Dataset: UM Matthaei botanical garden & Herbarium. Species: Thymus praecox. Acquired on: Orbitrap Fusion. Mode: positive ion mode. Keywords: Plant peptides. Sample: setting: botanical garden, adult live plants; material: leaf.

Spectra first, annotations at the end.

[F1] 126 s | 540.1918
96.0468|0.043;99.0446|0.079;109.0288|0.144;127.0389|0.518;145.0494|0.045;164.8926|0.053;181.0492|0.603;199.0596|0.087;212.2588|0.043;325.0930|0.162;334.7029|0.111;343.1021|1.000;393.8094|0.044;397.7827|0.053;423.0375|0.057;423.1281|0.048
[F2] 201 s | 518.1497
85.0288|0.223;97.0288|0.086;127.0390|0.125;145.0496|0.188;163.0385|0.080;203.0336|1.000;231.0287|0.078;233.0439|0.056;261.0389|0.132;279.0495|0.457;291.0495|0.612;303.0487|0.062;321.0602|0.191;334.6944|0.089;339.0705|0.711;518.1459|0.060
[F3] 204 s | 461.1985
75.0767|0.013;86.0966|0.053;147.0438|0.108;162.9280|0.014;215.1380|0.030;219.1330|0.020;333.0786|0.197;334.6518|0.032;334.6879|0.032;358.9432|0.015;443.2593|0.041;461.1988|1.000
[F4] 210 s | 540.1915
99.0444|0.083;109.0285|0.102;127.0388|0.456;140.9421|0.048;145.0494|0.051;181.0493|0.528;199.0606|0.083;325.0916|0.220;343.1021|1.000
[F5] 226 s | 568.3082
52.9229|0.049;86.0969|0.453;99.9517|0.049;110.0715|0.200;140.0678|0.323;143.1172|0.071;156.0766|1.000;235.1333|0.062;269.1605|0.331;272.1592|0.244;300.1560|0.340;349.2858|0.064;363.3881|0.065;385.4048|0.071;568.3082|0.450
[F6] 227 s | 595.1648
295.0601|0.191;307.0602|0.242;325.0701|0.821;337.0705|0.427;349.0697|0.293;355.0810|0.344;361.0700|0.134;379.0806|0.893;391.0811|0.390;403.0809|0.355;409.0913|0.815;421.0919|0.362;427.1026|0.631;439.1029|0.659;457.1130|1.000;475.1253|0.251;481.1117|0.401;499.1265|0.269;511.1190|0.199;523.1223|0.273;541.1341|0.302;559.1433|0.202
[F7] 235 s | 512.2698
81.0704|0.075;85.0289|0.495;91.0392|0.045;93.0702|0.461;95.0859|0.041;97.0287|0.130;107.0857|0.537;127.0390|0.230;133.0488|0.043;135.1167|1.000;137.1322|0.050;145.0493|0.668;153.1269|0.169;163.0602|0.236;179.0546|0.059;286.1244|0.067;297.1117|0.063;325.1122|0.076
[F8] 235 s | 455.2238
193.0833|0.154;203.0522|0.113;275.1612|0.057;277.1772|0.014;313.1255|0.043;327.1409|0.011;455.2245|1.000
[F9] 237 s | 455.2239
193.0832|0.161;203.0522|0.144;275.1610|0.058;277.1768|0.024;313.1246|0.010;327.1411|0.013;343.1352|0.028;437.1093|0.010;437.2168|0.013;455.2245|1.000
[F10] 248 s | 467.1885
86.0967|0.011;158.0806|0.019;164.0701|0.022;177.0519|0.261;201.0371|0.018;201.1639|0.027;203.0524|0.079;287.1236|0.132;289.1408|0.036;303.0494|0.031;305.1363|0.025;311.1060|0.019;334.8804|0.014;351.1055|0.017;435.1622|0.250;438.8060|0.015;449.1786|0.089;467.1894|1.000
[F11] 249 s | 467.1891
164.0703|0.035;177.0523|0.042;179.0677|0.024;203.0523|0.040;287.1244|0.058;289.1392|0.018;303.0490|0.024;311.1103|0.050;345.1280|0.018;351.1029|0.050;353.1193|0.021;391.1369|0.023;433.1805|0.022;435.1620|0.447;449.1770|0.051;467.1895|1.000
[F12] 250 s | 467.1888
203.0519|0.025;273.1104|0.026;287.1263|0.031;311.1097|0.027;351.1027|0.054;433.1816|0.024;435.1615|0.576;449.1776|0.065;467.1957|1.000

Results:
F1 (540.1918): C21H34NO15+; most likely C21H30O15 as [M+NH4]+. No structure assigned.
Possible structures for C21H30O15 [M+NH4]+ (probability): COc1cc(C(=O)OCC2OC(OC3(CO)OC(CO)C(O)C3O)C(O)C(O)C2O)cc(OC)c1O: 30%; COc1cc(C(=O)OCC2OC(CO)(OC3OC(CO)C(O)C(O)C3O)C(O)C2O)cc(OC)c1O (in silico): 8%; other: 62%
Annotated peaks: 99.0446 = C5H7O2+; 109.0288 = C6H5O2+; 127.0389 = C6H7O3+; 145.0494 = C6H9O4+; 181.0492 = C9H9O4+; 199.0596 = C9H11O5+; 343.1021 = C15H19O9+; 423.1281 = C20H23O10+
F2 (518.1497): C21H28NO14+; most likely C21H24O14 as [M+NH4]+. No structure assigned.
Annotated peaks: 85.0288 = C4H5O2+; 97.0288 = C5H5O2+; 127.0390 = C6H7O3+; 145.0496 = C6H9O4+; 163.0385 = C9H7O3+; 203.0336 = C11H7O4+; 231.0287 = C12H7O5+; 279.0495 = C13H11O7+; 321.0602 = C15H13O8+; 518.1459 = C21H28NO14+ (precursor)
F3 (461.1985): No annotation.
F4 (540.1915): C21H34NO15+; most likely C21H30O15 as [M+NH4]+. No structure assigned. Class: Tannins.
Possible structures for C21H30O15 [M+NH4]+ (probability): COc1cc(C(=O)OCC2OC(OC3(CO)OC(CO)C(O)C3O)C(O)C(O)C2O)cc(OC)c1O: 30%; COc1cc(C(=O)OCC2OC(CO)(OC3OC(CO)C(O)C(O)C3O)C(O)C2O)cc(OC)c1O (in silico): 8%; other: 62%
Annotated peaks: 99.0444 = C5H7O2+; 109.0285 = C6H5O2+; 127.0388 = C6H7O3+; 145.0494 = C6H9O4+; 181.0493 = C9H9O4+; 199.0606 = C9H11O5+; 343.1021 = C15H19O9+
F5 (568.3082): C25H42N7O8+; most likely C25H41N7O8 as [M+H]+. No structure assigned.
Annotated peaks: 86.0969 = C5H12N+; 110.0715 = C5H8N3+; 156.0766 = C6H10N3O2+; 235.1333 = C14H19O3+; 272.1592 = C10H20N6O3+•; 300.1560 = C13H22N3O5+; 349.2858 = C21H37N2O2+; 568.3082 = C25H42N7O8+ (precursor)
F6 (595.1648): Neutral formula C27H30O15 ([M+H]+); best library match Vicenin 2, SMILES O=c1cc(-c2ccc(O)cc2)oc2c(C3OC(CO)C(O)C(O)C3O)c(O)c(C3OC(CO)C(O)C(O)C3O)c(O)c12.
Annotated peaks: 295.0601 = C17H11O5+; 307.0602 = C18H11O5+; 337.0705 = C19H13O6+; 355.0810 = C19H15O7+; 427.1026 = C22H19O9+; 457.1130 = C23H21O10+; 499.1265 = C25H23O11+ (loss of C2H8O4); 541.1341 = C27H25O12+ (loss of 3 H2O)
F7 (512.2698): C22H42NO12+; most likely C22H38O12 as [M+NH4]+. No structure assigned.
Annotated peaks: 81.0704 = C6H9+; 85.0289 = C4H5O2+; 91.0392 = C3H7O3+; 93.0702 = C7H9+; 95.0859 = C7H11+; 97.0287 = C5H5O2+; 107.0857 = C8H11+; 127.0390 = C6H7O3+; 135.1167 = C10H15+; 137.1322 = C10H17+; 145.0493 = C6H9O4+; 153.1269 = C10H17O+; 163.0602 = C6H11O5+; 179.0546 = C6H11O6+
F8 (455.2238): C21H36NaO9+; most likely C21H36O9 as [M+Na]+. No structure assigned.
Annotated peaks: 193.0833 = C9H14NaO3+; 203.0522 = C6H12NaO6+; 277.1772 = C15H26NaO3+; 313.1255 = C13H22NaO7+; 455.2245 = C21H36NaO9+ (precursor)
F9 (455.2239): C21H36NaO9+; most likely C21H36O9 as [M+Na]+. No structure assigned.
Annotated peaks: 193.0832 = C9H14NaO3+; 203.0522 = C6H12NaO6+; 327.1411 = C14H24NaO7+; 437.2168 = C21H34NaO8+ (loss of H2O); 455.2245 = C21H36NaO9+ (precursor)
F10 (467.1885): C21H32NaO10+; most likely C21H32O10 as [M+Na]+. No structure assigned.
Annotated peaks: 177.0519 = C8H10NaO3+; 201.0371 = C6H10NaO6+; 201.1639 = C15H21+; 203.0524 = C6H12NaO6+; 289.1408 = C15H22NaO4+; 305.1363 = C15H22NaO5+; 351.1055 = C15H20NaO8+; 435.1622 = C20H28NaO9+ (loss of CH4O); 449.1786 = C21H30NaO9+ (loss of H2O); 467.1894 = C21H32NaO10+ (precursor)
F11 (467.1891): C21H32NaO10+; most likely C21H32O10 as [M+Na]+. No structure assigned.
Annotated peaks: 177.0523 = C8H10NaO3+; 179.0677 = C8H12NaO3+; 203.0523 = C6H12NaO6+; 311.1103 = C13H20NaO7+; 391.1369 = C18H24NaO8+ (loss of C3H8O2); 435.1620 = C20H28NaO9+ (loss of CH4O); 467.1895 = C21H32NaO10+ (precursor)
F12 (467.1888): Unassigned.
